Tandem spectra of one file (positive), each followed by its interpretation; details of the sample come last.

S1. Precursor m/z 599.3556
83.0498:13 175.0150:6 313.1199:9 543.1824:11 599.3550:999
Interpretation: Composition C33H52NaO8+; not identified further. Estimated probability 0.92. CE 27.5.
Fragment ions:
  599.3550 C33H52NaO8+ (precursor)
  83.0498 C5H7O+

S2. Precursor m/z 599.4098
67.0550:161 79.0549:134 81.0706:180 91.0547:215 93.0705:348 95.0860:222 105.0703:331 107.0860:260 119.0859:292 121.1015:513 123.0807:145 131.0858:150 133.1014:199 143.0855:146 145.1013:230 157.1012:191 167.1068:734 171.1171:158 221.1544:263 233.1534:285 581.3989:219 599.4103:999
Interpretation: Composition C40H55O4+; not identified further. Likely class: Prenol lipids. Estimated probability 0.94. CE 27.5.
Fragment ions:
  599.4103 C40H55O4+ (precursor)
  581.3989 C40H53O3+
  233.1534 C15H21O2+
  221.1544 C14H21O2+
  171.1171 C13H15+
  167.1068 C10H15O2+
  157.1012 C12H13+
  145.1013 C11H13+
  143.0855 C11H11+
  133.1014 C10H13+
  131.0858 C10H11+
  123.0807 C8H11O+
  121.1015 C9H13+
  119.0859 C9H11+
  107.0860 C8H11+
  105.0703 C8H9+
  95.0860 C7H11+
  93.0705 C7H9+
  91.0547 C7H7+
  81.0706 C6H9+
  79.0549 C6H7+
  67.0550 C5H7+

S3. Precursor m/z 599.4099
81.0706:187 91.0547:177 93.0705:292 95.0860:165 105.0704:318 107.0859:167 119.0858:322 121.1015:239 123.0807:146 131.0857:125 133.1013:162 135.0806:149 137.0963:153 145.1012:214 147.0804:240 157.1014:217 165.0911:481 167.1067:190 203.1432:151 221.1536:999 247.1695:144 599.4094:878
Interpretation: Composition C40H55O4+; not identified further. Estimated probability 0.96. CE 27.5.
Fragment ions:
  599.4094 C40H55O4+ (precursor)
  247.1695 C16H23O2+
  221.1536 C14H21O2+
  203.1432 C14H19O+
  167.1067 C10H15O2+
  165.0911 C10H13O2+
  157.1014 C12H13+
  147.0804 C10H11O+
  145.1012 C11H13+
  137.0963 C9H13O+
  135.0806 C9H11O+
  133.1013 C10H13+
  131.0857 C10H11+
  123.0807 C8H11O+
  121.1015 C9H13+
  119.0858 C9H11+
  107.0859 C8H11+
  105.0704 C8H9+
  95.0860 C7H11+
  93.0705 C7H9+
  91.0547 C7H7+
  81.0706 C6H9+

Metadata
Species named by the depositors: Stemona japonica
MS platform: Q Exactive
Title: Reference metabolome of Stemona japonica, several tissues, redundant spectra removed
